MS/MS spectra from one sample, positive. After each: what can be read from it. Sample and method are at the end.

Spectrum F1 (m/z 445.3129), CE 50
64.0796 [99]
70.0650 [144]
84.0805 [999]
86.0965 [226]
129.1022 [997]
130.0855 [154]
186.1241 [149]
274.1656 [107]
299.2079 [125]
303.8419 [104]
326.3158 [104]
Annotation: C20H41N6O5+; most likely C20H40N6O5 as [M+H]+. No structure assigned. Class: Polypeptides. Estimated probability 0.97. It comes off at 899 s.
Ranked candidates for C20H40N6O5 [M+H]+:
CC(C)CC(NC(=O)CNC(=O)C(N)CCCCN)C(=O)NC(CCCCN)C(=O)O (in silico), p=6%
CC(C)CC(NC(=O)C(CCCCN)NC(=O)CN)C(=O)NC(CCCCN)C(=O)O (in silico), p=5%
something else, p=89%
Peaks:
m/z 326.3158 C19H40N3O+
m/z 299.2079 C14H27N4O3+
m/z 274.1656 C13H24NO5+
m/z 186.1241 C8H16N3O2+
m/z 130.0855 C6H12NO2+
m/z 129.1022 C6H13N2O+
m/z 86.0965 C5H12N+
m/z 84.0805 C5H10N+
m/z 70.0650 C4H8N+

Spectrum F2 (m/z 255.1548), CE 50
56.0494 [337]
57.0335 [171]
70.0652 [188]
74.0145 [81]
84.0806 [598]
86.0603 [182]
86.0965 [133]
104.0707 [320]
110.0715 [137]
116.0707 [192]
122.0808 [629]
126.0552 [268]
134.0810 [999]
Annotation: C9H23N2O6+; most likely C9H22N2O6 as [M+H]+. No structure assigned. Estimated probability 0.87. It comes off at 899 s.
Ranked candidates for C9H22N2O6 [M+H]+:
OCC(CO)(CO)NCNC(CO)(CO)CO (in silico), p=14%
OCC(CO)N(CO)CN(CO)C(CO)CO (in silico), p=4%
something else, p=82%
Peaks:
m/z 134.0810 C5H12NO3+
m/z 126.0552 C6H8NO2+
m/z 122.0808 C4H12NO3+
m/z 116.0707 C5H10NO2+
m/z 104.0707 C4H10NO2+
m/z 86.0965 C5H12N+
m/z 86.0603 C4H8NO+
m/z 84.0806 C5H10N+
m/z 70.0652 C4H8N+
m/z 57.0335 C3H5O+
m/z 56.0494 C3H6N+

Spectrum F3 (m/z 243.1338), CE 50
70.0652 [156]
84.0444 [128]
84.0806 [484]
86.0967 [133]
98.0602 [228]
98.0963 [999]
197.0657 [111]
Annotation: Ion formula C11H19N2O4+; adduct and structure open. Estimated probability 0.99. It comes off at 899 s.
Peaks:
m/z 98.0963 C6H12N+
m/z 98.0602 C5H8NO+
m/z 86.0967 C5H12N+
m/z 84.0806 C5H10N+
m/z 84.0444 C4H6NO+
m/z 70.0652 C4H8N+

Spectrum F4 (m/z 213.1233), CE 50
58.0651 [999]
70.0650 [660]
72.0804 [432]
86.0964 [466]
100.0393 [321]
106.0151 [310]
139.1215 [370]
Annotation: Ion formula C10H17N2O3+; adduct and structure open. Estimated probability 0.99. It comes off at 899 s.
Peaks:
m/z 100.0393 C4H6NO2+
m/z 86.0964 C5H12N+
m/z 72.0804 C4H10N+
m/z 70.0650 C4H8N+
m/z 58.0651 C3H8N+

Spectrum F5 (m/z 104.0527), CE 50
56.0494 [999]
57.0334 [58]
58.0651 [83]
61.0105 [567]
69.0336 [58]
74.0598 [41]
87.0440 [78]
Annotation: Ion formula C4H10NS+; adduct and structure open. Possibly formed in the source. Estimated probability 1.00. It comes off at 900 s.
Peaks:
m/z 61.0105 C2H5S+ (C2H5N lost)
m/z 58.0651 C3H8N+ (CH2S lost)
m/z 56.0494 C3H6N+ (CH4S lost)

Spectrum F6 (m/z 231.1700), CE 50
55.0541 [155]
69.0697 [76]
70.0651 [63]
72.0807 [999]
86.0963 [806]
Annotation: [M+H]+ of ValylIsoleucine (C11H22N2O3); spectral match. CCC(C)C(NC(=O)C(N)C(C)C)C(=O)O Stereochemistry is not determined. Class: Organic acids and derivatives / Carboxylic acids and derivatives. It comes off at 900 s.
Peaks:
m/z 86.0963 C5H12N+
m/z 72.0807 C4H10N+
m/z 70.0651 C4H8N+
m/z 55.0541 C4H7+

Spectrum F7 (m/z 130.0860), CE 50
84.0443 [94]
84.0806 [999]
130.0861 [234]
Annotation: Ion formula C6H12NO2+; adduct and structure open. Class: Carboxylic acids and derivatives. Possibly formed in the source. Estimated probability 1.00. It comes off at 900 s.
Peaks:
m/z 130.0861 precursor
m/z 84.0806 C5H10N+ (CH2O2 lost)
m/z 84.0443 C4H6NO+ (C2H6O lost)

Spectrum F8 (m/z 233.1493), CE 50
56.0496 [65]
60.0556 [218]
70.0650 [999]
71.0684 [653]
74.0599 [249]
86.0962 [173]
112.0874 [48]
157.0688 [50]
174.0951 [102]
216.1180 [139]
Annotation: C10H21N2O4+; most likely C10H20N2O4 as [M+H]+. No structure assigned. Class: Carboxylic acids and derivatives. Estimated probability 0.95. It comes off at 900 s.
Peaks:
m/z 86.0962 C5H12N+
m/z 74.0599 C3H8NO+
m/z 70.0650 C4H8N+
m/z 56.0496 C3H6N+

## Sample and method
Species: Escherichia coli
Instrument: Thermo Orbitrap Exploris 240
Material: culture supernatant
Time: 2 h
Strain: clinical isolate
Dose: 4x MIC
Dataset: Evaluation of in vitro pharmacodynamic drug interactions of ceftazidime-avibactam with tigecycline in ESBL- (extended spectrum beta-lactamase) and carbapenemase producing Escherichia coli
